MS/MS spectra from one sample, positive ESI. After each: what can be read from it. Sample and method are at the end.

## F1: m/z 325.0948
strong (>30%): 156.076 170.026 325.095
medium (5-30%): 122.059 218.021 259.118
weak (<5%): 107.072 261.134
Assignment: C13H17N4O4S+; most likely C13H16N4O4S as [M+H]+. No structure assigned. Likely class: Benzene and substituted derivatives. RT = 411 s.
Chance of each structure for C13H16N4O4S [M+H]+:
  CNc1ccc(S(=O)(=O)Nc2cc(OC)nc(OC)n2)cc1 (in silico), p=0.15
  not listed, p=0.85
Peak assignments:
  122.059 = C7H8NO+
  156.076 = C6H10N3O2+ (loss of C7H7NO2S)
  170.026 = C7H8NO2S+ (loss of C6H9N3O2)
  218.021 = C6H8N3O4S+ (loss of C7H9N)
  259.118 = C13H15N4O2+ (loss of H2O2S)
  325.095 = C13H17N4O4S+ precursor

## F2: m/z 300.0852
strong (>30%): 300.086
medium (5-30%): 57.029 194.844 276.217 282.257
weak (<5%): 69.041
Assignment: No confident match or formula. RT = 419 s

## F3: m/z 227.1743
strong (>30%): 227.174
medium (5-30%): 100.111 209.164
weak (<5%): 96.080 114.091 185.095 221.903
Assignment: Composition C12H23N2O2+; not identified further. RT = 421 s.
Peak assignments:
  96.080 = C6H10N+ (loss of C6H13NO2)
  100.111 = C6H14N+ (loss of C6H9NO2)
  114.091 = C6H12NO+ (loss of C6H11NO)
  209.164 = C12H21N2O+ (loss of H2O)
  227.174 = C12H23N2O2+ precursor

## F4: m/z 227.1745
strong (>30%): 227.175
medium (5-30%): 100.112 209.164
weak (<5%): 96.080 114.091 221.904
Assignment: Composition C12H23N2O2+; not identified further. RT = 422 s.
Peak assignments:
  96.080 = C6H10N+ (loss of C6H13NO2)
  100.112 = C6H14N+ (loss of C6H9NO2)
  114.091 = C6H12NO+ (loss of C6H11NO)
  209.164 = C12H21N2O+ (loss of H2O)
  227.175 = C12H23N2O2+ precursor

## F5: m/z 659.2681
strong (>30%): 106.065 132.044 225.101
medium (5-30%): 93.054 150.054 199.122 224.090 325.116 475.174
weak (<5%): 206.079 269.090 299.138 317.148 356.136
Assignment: C35H39N4O9+; most likely C35H38N4O9 as [M+H]+. No structure assigned. Likely class: Benzene and substituted derivatives. RT = 425 s.
Chance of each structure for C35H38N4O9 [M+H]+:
  O=C(Nc1ccc(Cc2ccc(NC(=O)OCC(O)CO)cc2)cc1)Nc1ccc(Cc2ccc(NC(=O)OCC(O)CO)cc2)cc1 (in silico), p=0.20
  not listed, p=0.80
Peak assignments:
  93.054 = C3H9O3+
  106.065 = C7H8N+
  132.044 = C8H6NO+
  150.054 = C8H8NO2+
  199.122 = C13H15N2+
  224.090 = C11H14NO4+
  225.101 = C14H13N2O+
  325.116 = C18H17N2O4+
  475.174 = C28H27O7+ (loss of C7H12N4O2)

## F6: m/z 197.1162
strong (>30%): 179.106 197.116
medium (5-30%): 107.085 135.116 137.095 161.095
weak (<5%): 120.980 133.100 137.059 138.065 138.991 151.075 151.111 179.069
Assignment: C11H16O3, [M+H]+: Loliolide or an isomer (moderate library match). CC1(C)CC(O)CC2(C)OC(=O)C=C12. Belongs to Organoheterocyclic compounds > Benzofurans. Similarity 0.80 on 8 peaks. RT = 432 s.
Peak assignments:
  107.085 = C8H11+ (loss of C3H6O3)
  133.100 = C10H13+ (loss of CH2O2 + H2O)
  135.116 = C10H15+ (loss of CH2O3)
  137.059 = C8H9O2+ (loss of C3H8O)
  137.095 = C9H13O+ (loss of C2H4O2)
  151.075 = C9H11O2+ (loss of C2H6O)
  151.111 = C10H15O+ (loss of CH2O2)
  161.095 = C11H13O+ (loss of 2 H2O)
  179.106 = C11H15O2+ (loss of H2O)
  197.116 = C11H17O3+ precursor

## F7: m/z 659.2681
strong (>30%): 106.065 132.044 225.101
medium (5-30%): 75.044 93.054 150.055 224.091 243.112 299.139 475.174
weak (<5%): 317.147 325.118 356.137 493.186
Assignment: C35H39N4O9+; most likely C35H38N4O9 as [M+H]+. No structure assigned. Likely class: Benzene and substituted derivatives. RT = 433 s.
Chance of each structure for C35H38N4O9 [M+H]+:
  O=C(Nc1ccc(Cc2ccc(NC(=O)OCC(O)CO)cc2)cc1)Nc1ccc(Cc2ccc(NC(=O)OCC(O)CO)cc2)cc1 (in silico), p=0.20
  not listed, p=0.80
Peak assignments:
  75.044 = C3H7O2+
  93.054 = C3H9O3+
  106.065 = C7H8N+
  132.044 = C8H6NO+
  150.055 = C8H8NO2+
  224.091 = C11H14NO4+
  225.101 = C14H13N2O+
  243.112 = C14H15N2O2+
  325.118 = C18H17N2O4+
  475.174 = C28H27O7+ (loss of C7H12N4O2)
  493.186 = C29H25N4O4+ (loss of C6H14O5)

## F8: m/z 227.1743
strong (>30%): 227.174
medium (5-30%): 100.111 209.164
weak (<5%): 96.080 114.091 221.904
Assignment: Composition C12H23N2O2+; not identified further. RT = 434 s.
Peak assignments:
  96.080 = C6H10N+ (loss of C6H13NO2)
  100.111 = C6H14N+ (loss of C6H9NO2)
  114.091 = C6H12NO+ (loss of C6H11NO)
  209.164 = C12H21N2O+ (loss of H2O)
  227.174 = C12H23N2O2+ precursor

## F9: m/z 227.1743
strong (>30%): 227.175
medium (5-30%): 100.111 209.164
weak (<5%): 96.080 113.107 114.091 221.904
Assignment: C12H23N2O2+; most likely C12H22N2O2 as [M+H]+. No structure assigned. RT = 436 s.
Chance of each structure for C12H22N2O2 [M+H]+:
  1,8-diazacyclotetradeca-7,14-diene-7,14-diol, OC1=NCCCCCC(O)=NCCCCC1, p=0.41
  1,8-diazacyclotetradecane-2,7-dione, O=C1CCCCC(=O)NCCCCCCN1, p=0.11
  6-(3,4,5,6-tetrahydro-2H-azepin-7-ylamino)hexanoic acid, O=C(O)CCCCCNC1=NCCCCC1, p=0.06
  not listed, p=0.42
Peak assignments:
  96.080 = C6H10N+ (loss of C6H13NO2)
  100.111 = C6H14N+ (loss of C6H9NO2)
  114.091 = C6H12NO+ (loss of C6H11NO)
  209.164 = C12H21N2O+ (loss of H2O)
  227.175 = C12H23N2O2+ precursor

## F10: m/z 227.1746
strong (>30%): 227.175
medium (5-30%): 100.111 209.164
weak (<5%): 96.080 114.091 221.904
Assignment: C12H23N2O2+; most likely C12H22N2O2 as [M+H]+. No structure assigned. RT = 447 s.
Chance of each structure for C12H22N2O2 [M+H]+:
  1,8-diazacyclotetradeca-7,14-diene-7,14-diol, OC1=NCCCCCC(O)=NCCCCC1, p=0.41
  1,8-diazacyclotetradecane-2,7-dione, O=C1CCCCC(=O)NCCCCCCN1, p=0.11
  6-(3,4,5,6-tetrahydro-2H-azepin-7-ylamino)hexanoic acid, O=C(O)CCCCCNC1=NCCCCC1, p=0.06
  not listed, p=0.42
Peak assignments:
  96.080 = C6H10N+ (loss of C6H13NO2)
  100.111 = C6H14N+ (loss of C6H9NO2)
  114.091 = C6H12NO+ (loss of C6H11NO)
  209.164 = C12H21N2O+ (loss of H2O)
  227.175 = C12H23N2O2+ precursor

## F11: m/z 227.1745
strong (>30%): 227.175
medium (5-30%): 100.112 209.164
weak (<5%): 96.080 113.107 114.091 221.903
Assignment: Composition C12H23N2O2+; not identified further. RT = 448 s.
Peak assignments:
  96.080 = C6H10N+ (loss of C6H13NO2)
  100.112 = C6H14N+ (loss of C6H9NO2)
  114.091 = C6H12NO+ (loss of C6H11NO)
  209.164 = C12H21N2O+ (loss of H2O)
  227.175 = C12H23N2O2+ precursor

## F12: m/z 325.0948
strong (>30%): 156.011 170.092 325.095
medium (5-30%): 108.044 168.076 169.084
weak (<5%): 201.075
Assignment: C13H17N4O4S+; most likely C13H16N4O4S as [M+H]+. No structure assigned. Likely class: Benzene and substituted derivatives. RT = 452 s.
Chance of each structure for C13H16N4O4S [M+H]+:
  COc1cc(N(C)S(=O)(=O)c2ccc(N)cc2)nc(OC)n1, p=0.24
  COc1cc(OC)nc(N(C)S(=O)(=O)c2ccc(N)cc2)n1, p=0.06
  not listed, p=0.70
Peak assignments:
  108.044 = C6H6NO+
  156.011 = C6H6NO2S+ (loss of C7H11N3O2)
  168.076 = C7H10N3O2+ (loss of C6H7NO2S)
  169.084 = C7H11N3O2+•
  170.092 = C7H12N3O2+ (loss of C6H5NO2S)
  325.095 = C13H17N4O4S+ precursor

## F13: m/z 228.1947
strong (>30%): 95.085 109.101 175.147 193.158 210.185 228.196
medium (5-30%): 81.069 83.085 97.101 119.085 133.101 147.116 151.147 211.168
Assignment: Composition C13H26NO2+; not identified further. Likely class: Fatty Acyls. RT = 460 s.
Peak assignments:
  81.069 = C6H9+ (loss of C7H17NO2)
  83.085 = C6H11+ (loss of C7H15NO2)
  95.085 = C7H11+ (loss of C6H15NO2)
  97.101 = C7H13+ (loss of C6H13NO2)
  109.101 = C8H13+ (loss of C5H13NO2)
  119.085 = C9H11+ (loss of C4H15NO2)
  133.101 = C10H13+ (loss of C3H13NO2)
  147.116 = C11H15+ (loss of C2H11NO2)
  151.147 = C11H19+ (loss of C2H7NO2)
  175.147 = C13H19+ (loss of 2 H2O + NH3)
  193.158 = C13H21O+ (loss of H2O + NH3)
  210.185 = C13H24NO+ (loss of H2O)
  211.168 = C13H23O2+ (loss of NH3)
  228.196 = C13H26NO2+ precursor

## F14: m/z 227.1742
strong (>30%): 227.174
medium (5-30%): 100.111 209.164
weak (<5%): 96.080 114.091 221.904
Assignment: C12H23N2O2+; most likely C12H22N2O2 as [M+H]+. No structure assigned. RT = 472 s.
Chance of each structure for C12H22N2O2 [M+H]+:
  1,8-diazacyclotetradeca-7,14-diene-7,14-diol, OC1=NCCCCCC(O)=NCCCCC1, p=0.41
  1,8-diazacyclotetradecane-2,7-dione, O=C1CCCCC(=O)NCCCCCCN1, p=0.11
  6-(3,4,5,6-tetrahydro-2H-azepin-7-ylamino)hexanoic acid, O=C(O)CCCCCNC1=NCCCCC1, p=0.06
  not listed, p=0.42
Peak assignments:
  96.080 = C6H10N+ (loss of C6H13NO2)
  100.111 = C6H14N+ (loss of C6H9NO2)
  114.091 = C6H12NO+ (loss of C6H11NO)
  209.164 = C12H21N2O+ (loss of H2O)
  227.174 = C12H23N2O2+ precursor

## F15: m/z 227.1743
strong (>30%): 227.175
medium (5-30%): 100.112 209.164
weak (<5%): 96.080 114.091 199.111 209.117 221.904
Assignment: Composition C12H23N2O2+; not identified further. RT = 475 s.
Peak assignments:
  96.080 = C6H10N+ (loss of C6H13NO2)
  100.112 = C6H14N+ (loss of C6H9NO2)
  114.091 = C6H12NO+ (loss of C6H11NO)
  209.164 = C12H21N2O+ (loss of H2O)
  227.175 = C12H23N2O2+ precursor

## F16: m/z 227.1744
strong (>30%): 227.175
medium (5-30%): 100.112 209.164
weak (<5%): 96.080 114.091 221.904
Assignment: Composition C12H23N2O2+; not identified further. RT = 485 s.
Peak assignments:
  96.080 = C6H10N+ (loss of C6H13NO2)
  100.112 = C6H14N+ (loss of C6H9NO2)
  114.091 = C6H12NO+ (loss of C6H11NO)
  209.164 = C12H21N2O+ (loss of H2O)
  227.175 = C12H23N2O2+ precursor

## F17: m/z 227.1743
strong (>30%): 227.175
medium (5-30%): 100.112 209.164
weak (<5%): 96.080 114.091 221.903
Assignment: C12H23N2O2+; most likely C12H22N2O2 as [M+H]+. No structure assigned. RT = 487 s.
Chance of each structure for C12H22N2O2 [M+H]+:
  1,8-diazacyclotetradeca-7,14-diene-7,14-diol, OC1=NCCCCCC(O)=NCCCCC1, p=0.41
  1,8-diazacyclotetradecane-2,7-dione, O=C1CCCCC(=O)NCCCCCCN1, p=0.11
  6-(3,4,5,6-tetrahydro-2H-azepin-7-ylamino)hexanoic acid, O=C(O)CCCCCNC1=NCCCCC1, p=0.06
  not listed, p=0.42
Peak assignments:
  96.080 = C6H10N+ (loss of C6H13NO2)
  100.112 = C6H14N+ (loss of C6H9NO2)
  114.091 = C6H12NO+ (loss of C6H11NO)
  209.164 = C12H21N2O+ (loss of H2O)
  227.175 = C12H23N2O2+ precursor

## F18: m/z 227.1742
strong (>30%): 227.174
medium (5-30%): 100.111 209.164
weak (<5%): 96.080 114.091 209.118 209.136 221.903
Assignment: Composition C12H23N2O2+; not identified further. RT = 498 s.
Peak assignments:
  96.080 = C6H10N+ (loss of C6H13NO2)
  100.111 = C6H14N+ (loss of C6H9NO2)
  114.091 = C6H12NO+ (loss of C6H11NO)
  209.164 = C12H21N2O+ (loss of H2O)
  227.174 = C12H23N2O2+ precursor

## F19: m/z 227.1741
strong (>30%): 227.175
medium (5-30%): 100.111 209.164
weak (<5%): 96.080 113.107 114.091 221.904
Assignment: C12H23N2O2+; most likely C12H22N2O2 as [M+H]+. No structure assigned. RT = 500 s.
Chance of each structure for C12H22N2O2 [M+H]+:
  1,8-diazacyclotetradeca-7,14-diene-7,14-diol, OC1=NCCCCCC(O)=NCCCCC1, p=0.41
  1,8-diazacyclotetradecane-2,7-dione, O=C1CCCCC(=O)NCCCCCCN1, p=0.11
  6-(3,4,5,6-tetrahydro-2H-azepin-7-ylamino)hexanoic acid, O=C(O)CCCCCNC1=NCCCCC1, p=0.06
  not listed, p=0.42
Peak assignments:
  96.080 = C6H10N+ (loss of C6H13NO2)
  100.111 = C6H14N+ (loss of C6H9NO2)
  114.091 = C6H12NO+ (loss of C6H11NO)
  209.164 = C12H21N2O+ (loss of H2O)
  227.175 = C12H23N2O2+ precursor

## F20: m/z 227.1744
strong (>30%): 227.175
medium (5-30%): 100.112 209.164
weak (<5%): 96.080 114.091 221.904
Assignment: C12H23N2O2+; most likely C12H22N2O2 as [M+H]+. No structure assigned. RT = 511 s.
Chance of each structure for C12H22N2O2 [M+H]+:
  1,8-diazacyclotetradeca-7,14-diene-7,14-diol, OC1=NCCCCCC(O)=NCCCCC1, p=0.41
  1,8-diazacyclotetradecane-2,7-dione, O=C1CCCCC(=O)NCCCCCCN1, p=0.11
  6-(3,4,5,6-tetrahydro-2H-azepin-7-ylamino)hexanoic acid, O=C(O)CCCCCNC1=NCCCCC1, p=0.06
  not listed, p=0.42
Peak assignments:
  96.080 = C6H10N+ (loss of C6H13NO2)
  100.112 = C6H14N+ (loss of C6H9NO2)
  114.091 = C6H12NO+ (loss of C6H11NO)
  209.164 = C12H21N2O+ (loss of H2O)
  227.175 = C12H23N2O2+ precursor

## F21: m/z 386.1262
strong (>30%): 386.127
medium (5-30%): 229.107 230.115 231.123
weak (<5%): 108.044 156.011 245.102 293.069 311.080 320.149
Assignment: C18H20N5O3S+; most likely C18H19N5O3S as [M+H]+. No structure assigned. Likely class: Benzene and substituted derivatives. RT = 512 s.
Chance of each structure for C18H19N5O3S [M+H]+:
  Nc1ccc(S(=O)(=O)Nc2nc3ccccc3nc2N2CCOCC2)cc1, p=0.11
  not listed, p=0.89
Peak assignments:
  156.011 = C6H6NO2S+
  229.107 = C12H13N4O+ (loss of C6H7NO2S)
  230.115 = C12H14N4O+•
  231.123 = C12H15N4O+ (loss of C6H5NO2S)
  245.102 = C12H13N4O2+ (loss of C6H7NOS)
  293.069 = C12H13N4O3S+ (loss of C6H7N)
  320.149 = C18H18N5O+ (loss of H2O2S)
  386.127 = C18H20N5O3S+ precursor

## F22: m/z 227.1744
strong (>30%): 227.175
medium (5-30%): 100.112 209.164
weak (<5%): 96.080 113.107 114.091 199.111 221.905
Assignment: Composition C12H23N2O2+; not identified further. RT = 513 s.
Peak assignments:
  96.080 = C6H10N+ (loss of C6H13NO2)
  100.112 = C6H14N+ (loss of C6H9NO2)
  114.091 = C6H12NO+ (loss of C6H11NO)
  209.164 = C12H21N2O+ (loss of H2O)
  227.175 = C12H23N2O2+ precursor

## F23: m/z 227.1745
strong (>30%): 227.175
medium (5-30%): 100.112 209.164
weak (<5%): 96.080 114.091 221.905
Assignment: C12H23N2O2+; most likely C12H22N2O2 as [M+H]+. No structure assigned. RT = 523 s.
Chance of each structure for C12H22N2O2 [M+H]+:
  1,8-diazacyclotetradeca-7,14-diene-7,14-diol, OC1=NCCCCCC(O)=NCCCCC1, p=0.41
  1,8-diazacyclotetradecane-2,7-dione, O=C1CCCCC(=O)NCCCCCCN1, p=0.11
  6-(3,4,5,6-tetrahydro-2H-azepin-7-ylamino)hexanoic acid, O=C(O)CCCCCNC1=NCCCCC1, p=0.06
  not listed, p=0.42
Peak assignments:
  96.080 = C6H10N+ (loss of C6H13NO2)
  100.112 = C6H14N+ (loss of C6H9NO2)
  114.091 = C6H12NO+ (loss of C6H11NO)
  209.164 = C12H21N2O+ (loss of H2O)
  227.175 = C12H23N2O2+ precursor

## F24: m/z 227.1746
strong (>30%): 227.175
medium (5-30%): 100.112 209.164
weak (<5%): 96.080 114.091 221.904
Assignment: Composition C12H23N2O2+; not identified further. RT = 524 s.
Peak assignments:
  96.080 = C6H10N+ (loss of C6H13NO2)
  100.112 = C6H14N+ (loss of C6H9NO2)
  114.091 = C6H12NO+ (loss of C6H11NO)
  209.164 = C12H21N2O+ (loss of H2O)
  227.175 = C12H23N2O2+ precursor

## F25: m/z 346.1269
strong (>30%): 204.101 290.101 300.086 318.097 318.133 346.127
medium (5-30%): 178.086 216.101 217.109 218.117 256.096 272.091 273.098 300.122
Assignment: Composition C18H20NO6+; not identified further. RT = 526 s.
Peak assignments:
  178.086 = C10H12NO2+ (loss of C8H8O4)
  204.101 = C12H14NO2+ (loss of C6H6O4)
  216.101 = C13H14NO2+ (loss of C5H6O4)
  217.109 = C13H15NO2+•
  218.117 = C13H16NO2+ (loss of C5H4O4)
  256.096 = C15H14NO3+ (loss of C3H6O3)
  272.091 = C15H14NO4+ (loss of C3H6O2)
  273.098 = C15H15NO4+•
  290.101 = C15H16NO5+ (loss of C3H4O)
  300.086 = C16H14NO5+ (loss of C2H6O)
  300.122 = C17H18NO4+ (loss of CH2O2)
  318.097 = C16H16NO6+ (loss of C2H4)
  318.133 = C17H20NO5+ (loss of CO)
  346.127 = C18H20NO6+ precursor

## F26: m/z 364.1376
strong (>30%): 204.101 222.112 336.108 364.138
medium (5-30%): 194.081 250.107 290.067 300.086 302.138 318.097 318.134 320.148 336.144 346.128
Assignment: Composition C18H22NO7+; not identified further. RT = 531 s.
Peak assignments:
  194.081 = C10H12NO3+ (loss of C8H10O4)
  204.101 = C12H14NO2+ (loss of C6H8O5)
  222.112 = C12H16NO3+ (loss of C6H6O4)
  250.107 = C13H16NO4+ (loss of C5H6O3)
  300.086 = C16H14NO5+ (loss of C2H8O2)
  302.138 = C17H20NO4+ (loss of CH2O3)
  320.148 = C17H22NO5+ (loss of CO2)
  346.128 = C18H20NO6+ (loss of H2O)
  364.138 = C18H22NO7+ precursor

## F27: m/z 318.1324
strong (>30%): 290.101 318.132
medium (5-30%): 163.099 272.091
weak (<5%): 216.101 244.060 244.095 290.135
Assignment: Tentative composition C17H20NO5+. RT = 532 s.
Peak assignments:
  163.099 = C10H13NO+•
  272.091 = C15H14NO4+ (loss of C2H6O)
  290.101 = C15H16NO5+ (loss of C2H4)
  318.132 = C17H20NO5+ precursor

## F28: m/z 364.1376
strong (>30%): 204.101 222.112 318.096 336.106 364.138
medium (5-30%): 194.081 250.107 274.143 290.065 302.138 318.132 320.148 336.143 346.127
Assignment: Composition C18H22NO7+; not identified further. RT = 532 s.
Peak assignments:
  194.081 = C10H12NO3+ (loss of C8H10O4)
  204.101 = C12H14NO2+ (loss of C6H8O5)
  222.112 = C12H16NO3+ (loss of C6H6O4)
  250.107 = C13H16NO4+ (loss of C5H6O3)
  274.143 = C16H20NO3+ (loss of C2H2O4)
  290.065 = C14H12NO6+ (loss of C4H10O)
  302.138 = C17H20NO4+ (loss of CH2O3)
  318.096 = C16H16NO6+ (loss of C2H6O)
  318.132 = C17H20NO5+ (loss of CH2O2)
  320.148 = C17H22NO5+ (loss of CO2)
  336.106 = C16H18NO7+ (loss of C2H4)
  336.143 = C17H22NO6+ (loss of CO)
  346.127 = C18H20NO6+ (loss of H2O)
  364.138 = C18H22NO7+ precursor

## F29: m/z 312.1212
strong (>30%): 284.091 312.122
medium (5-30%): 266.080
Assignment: C18H18NO4+; most likely C18H17NO4 as [M+H]+. No structure assigned. RT = 533 s.
Chance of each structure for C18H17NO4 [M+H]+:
  CCOC(=O)c1cc2c(n(-c3ccccc3)c1=O)CCCC2=O, p=0.07
  CCOC(=O)c1cc2c(=O)c3c(C)cc(C)cc3oc2nc1C, p=0.06
  not listed, p=0.87
Peak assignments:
  266.080 = C16H12NO3+ (loss of C2H6O)
  284.091 = C16H14NO4+ (loss of C2H4)
  312.122 = C18H18NO4+ precursor

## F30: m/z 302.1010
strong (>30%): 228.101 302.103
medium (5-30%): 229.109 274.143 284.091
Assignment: Tentative composition C16H16NO5+. RT = 533 s.
Chance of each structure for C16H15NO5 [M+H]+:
  CC1Cc2c(cc3c(c2-c2cc(C(=O)O)on2)OC(C)C3)O1, p=0.07
  O=C(O)c1cc(-c2c3c(cc4c2OCCC4)OCCC3)no1, p=0.04
  Cn1c2c(c3ccccc31)C(=O)C(CO)(C(=O)C(=O)O)CC2, p=0.03
  not listed, p=0.86
Peak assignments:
  228.101 = C14H14NO2+ (loss of C2H2O3)
  284.091 = C16H14NO4+ (loss of H2O)
  302.103 = C16H16NO5+ precursor

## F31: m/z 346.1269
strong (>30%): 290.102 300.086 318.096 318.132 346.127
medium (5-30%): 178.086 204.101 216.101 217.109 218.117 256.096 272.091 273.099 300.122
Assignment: Composition C18H20NO6+; not identified further. RT = 536 s.
Peak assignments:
  178.086 = C10H12NO2+ (loss of C8H8O4)
  204.101 = C12H14NO2+ (loss of C6H6O4)
  216.101 = C13H14NO2+ (loss of C5H6O4)
  217.109 = C13H15NO2+•
  218.117 = C13H16NO2+ (loss of C5H4O4)
  256.096 = C15H14NO3+ (loss of C3H6O3)
  272.091 = C15H14NO4+ (loss of C3H6O2)
  273.099 = C15H15NO4+•
  290.102 = C15H16NO5+ (loss of C3H4O)
  300.086 = C16H14NO5+ (loss of C2H6O)
  300.122 = C17H18NO4+ (loss of CH2O2)
  318.096 = C16H16NO6+ (loss of C2H4)
  318.132 = C17H20NO5+ (loss of CO)
  346.127 = C18H20NO6+ precursor

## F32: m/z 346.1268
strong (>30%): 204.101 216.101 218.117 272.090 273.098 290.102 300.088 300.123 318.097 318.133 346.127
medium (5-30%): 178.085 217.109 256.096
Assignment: Composition C18H20NO6+; not identified further. RT = 550 s.
Peak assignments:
  178.085 = C10H12NO2+ (loss of C8H8O4)
  204.101 = C12H14NO2+ (loss of C6H6O4)
  216.101 = C13H14NO2+ (loss of C5H6O4)
  217.109 = C13H15NO2+•
  218.117 = C13H16NO2+ (loss of C5H4O4)
  256.096 = C15H14NO3+ (loss of C3H6O3)
  272.090 = C15H14NO4+ (loss of C3H6O2)
  273.098 = C15H15NO4+•
  290.102 = C15H16NO5+ (loss of C3H4O)
  300.123 = C17H18NO4+ (loss of CH2O2)
  318.097 = C16H16NO6+ (loss of C2H4)
  318.133 = C17H20NO5+ (loss of CO)
  346.127 = C18H20NO6+ precursor

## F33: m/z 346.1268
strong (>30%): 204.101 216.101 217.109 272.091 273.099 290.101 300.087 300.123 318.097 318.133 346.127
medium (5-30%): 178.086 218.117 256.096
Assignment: Composition C18H20NO6+; not identified further. RT = 551 s.
Peak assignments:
  178.086 = C10H12NO2+ (loss of C8H8O4)
  204.101 = C12H14NO2+ (loss of C6H6O4)
  216.101 = C13H14NO2+ (loss of C5H6O4)
  217.109 = C13H15NO2+•
  218.117 = C13H16NO2+ (loss of C5H4O4)
  256.096 = C15H14NO3+ (loss of C3H6O3)
  272.091 = C15H14NO4+ (loss of C3H6O2)
  273.099 = C15H15NO4+•
  290.101 = C15H16NO5+ (loss of C3H4O)
  300.123 = C17H18NO4+ (loss of CH2O2)
  318.097 = C16H16NO6+ (loss of C2H4)
  318.133 = C17H20NO5+ (loss of CO)
  346.127 = C18H20NO6+ precursor

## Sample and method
Instrument: LTQ Orbitrap Elite
Study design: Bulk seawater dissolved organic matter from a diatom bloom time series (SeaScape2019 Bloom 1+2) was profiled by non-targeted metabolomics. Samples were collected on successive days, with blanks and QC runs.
Sample metadata: run type: pooled QC
Dataset: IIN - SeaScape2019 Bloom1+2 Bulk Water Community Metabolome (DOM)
